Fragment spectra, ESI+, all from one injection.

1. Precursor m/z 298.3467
s [above 40% of base peak]: 298.3464 [C20H44N+ (precursor)]. m [10-40%]: 186.2215 [C12H28N+]. w [below 10%]: 85.1018	102.1281 [C6H16N+]	123.0918	187.2248	277.0735	295.0856.
Annotation: The ion is C20H44N+. Likely class: Organonitrogen compounds. Confidence 0.97. RT = 6.3 min

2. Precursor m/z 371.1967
s [above 40% of base peak]: 123.0805 [C8H11O+]	193.0606 [C9H9N2O3+]. m [10-40%]: 124.0838	175.0500 [C9H7N2O2+]. w [below 10%]: 95.0859	108.0572	121.0650	147.0551	176.0535	194.0641	297.1230	315.1334 [C17H19N2O4+]	316.1371.
Annotation: C21H27N2O4+; most likely C21H26N2O4 as [M+H]+. No structure assigned. Likely class: Benzene and substituted derivatives. Confidence 0.92. RT = 6.4 min

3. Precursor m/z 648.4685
s [above 40% of base peak]: 89.0602	103.0757 [C5H11O2+]	133.0859	155.0702. m [10-40%]: 85.1017 [C6H13+]	87.0446 [C4H7O2+]	111.0442 [C6H7O2+]	121.0649 [C8H9O+]	147.1013 [C7H15O3+]	173.0810 [C8H13O4+]	177.1121	217.1067 [C10H17O5+]	261.2208 [C18H29O+]	305.2470 [C20H33O2+].
Annotation: C34H66NO10+; most likely C34H62O10 as [M+NH4]+. No structure assigned. Confidence 0.99. RT = 7.0 min

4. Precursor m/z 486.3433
s [above 40% of base peak]: 89.0612	103.0770 [C5H11O2+]	121.0666 [C8H9O+]	133.0878	165.0935 [C10H13O2+]	299.0670	315.1797 [C16H27O6+]. m [10-40%]: 83.0870 [C6H11+]	85.1027 [C6H13+]	177.1123	209.1205	247.2097	291.2314 [C19H31O2+]	316.1895.
Annotation: The ion is C26H48NO7+. Confidence 0.91. RT = 7.4 min

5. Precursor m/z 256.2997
s [above 40% of base peak]: 256.2995 [C17H38N+ (precursor)]. m [10-40%]: 144.1746 [C9H22N+]. w [below 10%]: 95.0869	145.1781	175.1485	186.2211 [C12H28N+]	187.1508.
Annotation: The ion is C17H38N+. Likely class: Organonitrogen compounds. Confidence 1.00. RT = 7.4 min

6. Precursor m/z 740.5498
s [above 40% of base peak]: 309.2784 [C20H37O2+]. m [10-40%]: 89.0602 [C4H9O2+]	103.0757 [C5H11O2+]	133.0859	310.2817. w [below 10%]: 81.0704	83.0860	87.0445	95.0164	95.0859	147.0471	147.1014 [C7H15O3+]	177.1118	353.3043.
Annotation: C38H78NO12+; most likely C38H74O12 as [M+NH4]+. No structure assigned. Likely class: Fatty Acyls. Confidence 0.98. RT = 8.2 min.
Ranked candidates for C38H74O12 [M+NH4]+: CCCCCCCCC=CCCCCCCCC(=O)OCCOCCOCCOCCOCCOCCOCCOCCOCCOCCO (in silico): 0.22; something else: 0.78

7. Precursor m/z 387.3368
s [above 40% of base peak]: 123.0918 [C7H11N2+]	387.3366 [C25H43N2O+ (precursor)]. m [10-40%]: 155.0701	173.0807. w [below 10%]: 83.0497	83.0861	106.0655 [C7H8N+]	108.0685	111.0443	121.0762 [C7H9N2+]	124.0758 [C7H10NO+]	124.0953	149.0708 [C8H9N2O+]	217.1067.
Annotation: C25H43N2O+; most likely C25H42N2O as [M+H]+. No structure assigned. Likely class: Benzene and substituted derivatives. Confidence 0.96. RT = 8.2 min

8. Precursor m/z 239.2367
s [above 40% of base peak]: 81.0704 [C6H9+]	85.1017 [C6H13+]	95.0859 [C7H11+]. m [10-40%]: 83.0860 [C6H11+]	97.1016 [C7H13+]	109.1014 [C8H13+]	123.1169 [C9H15+]. w [below 10%]: 82.0737	85.0652	86.1050	89.0601	96.0892	110.1050	200.2373.
Annotation: The ion is C16H31O+. Likely class: Fatty Acyls. Confidence 1.00. RT = 8.2 min

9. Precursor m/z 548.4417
s [above 40% of base peak]: 431.3262 [C26H43N2O3+]. m [10-40%]: 83.0860 [C6H11+]	149.0708 [C8H9N2O+]	167.0813 [C8H11N2O2+]	413.3156	432.3294. w [below 10%]: 97.1015	103.0756 [C5H11O2+]	175.0499 [C9H7N2O2+]	245.1281	309.2784	414.3187	433.3324	513.4048 [C32H53N2O3+].
Annotation: C32H58N3O4+; most likely C32H54N2O4 as [M+NH4]+. No structure assigned. Confidence 0.92. RT = 8.3 min

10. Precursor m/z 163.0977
s [above 40% of base peak]: 122.0714 [C6H8N3+]	163.0976 [C8H11N4+ (precursor)]. m [10-40%]: 81.0452 [C4H5N2+]	82.0530	83.0608 [C4H7N2+]	95.0607 [C5H7N2+]	97.0764 [C5H9N2+]	121.0761 [C7H9N2+]	123.0790	136.0868 [C7H10N3+]	140.0817. w [below 10%]: 121.0634	123.0666 [C5H7N4+]	124.0867 [C6H10N3+].
Annotation: The ion is C8H11N4+. Confidence 1.00. RT = 9.8 min

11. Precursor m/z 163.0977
s [above 40% of base peak]: 122.0715 [C6H8N3+]	163.0976 [C8H11N4+ (precursor)]. m [10-40%]: 81.0453 [C4H5N2+]	82.0531	95.0608 [C5H7N2+]	97.0764 [C5H9N2+]	121.0761 [C7H9N2+]	123.0790	136.0868 [C7H10N3+]	140.0817. w [below 10%]: 83.0609 [C4H7N2+]	121.0635	123.0666 [C5H7N4+]	124.0868 [C6H10N3+].
Annotation: The ion is C8H11N4+. Confidence 1.00. RT = 10.2 min

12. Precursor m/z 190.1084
s [above 40% of base peak]: 149.0820 [C7H9N4+]	190.1083 [C9H12N5+ (precursor)]. m [10-40%]: 80.0500 [C5H6N+]	107.0606 [C6H7N2+]	108.0560 [C5H6N3+]	109.0763 [C6H9N2+]	110.0716 [C5H8N3+]	122.0714 [C6H8N3+]	124.0871 [C6H10N3+]	148.0867 [C8H10N3+]	150.0892	150.1023 [C8H12N3+]	163.0974 [C8H11N4+]	173.0821 [C9H9N4+].
Annotation: The ion is C9H12N5+. Confidence 0.97. RT = 10.7 min

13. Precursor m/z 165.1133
s [above 40% of base peak]: 124.0870 [C6H10N3+]	125.0822 [C5H9N4+]	148.0868 [C8H10N3+]	165.1134 [C8H13N4+ (precursor)]. m [10-40%]: 83.0609 [C4H7N2+]	97.0765 [C5H9N2+]	107.0607 [C6H7N2+]	109.0762 [C6H9N2+]	122.0714 [C6H8N3+]	123.0918 [C7H11N2+]. w [below 10%]: 98.0716 [C4H8N3+]	111.0919 [C6H11N2+]	123.0666 [C5H7N4+]	150.1023.
Annotation: The ion is C8H13N4+. Confidence 1.00. RT = 10.8 min

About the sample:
Source: Homo sapiens
MS platform: Q Exactive
Preparation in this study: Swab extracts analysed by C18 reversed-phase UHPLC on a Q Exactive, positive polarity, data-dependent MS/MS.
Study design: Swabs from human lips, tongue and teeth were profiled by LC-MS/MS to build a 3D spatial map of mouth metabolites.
Method: C18 RP-UHPLC, Q Exactive, positive mode
Material: mouth swab
Project: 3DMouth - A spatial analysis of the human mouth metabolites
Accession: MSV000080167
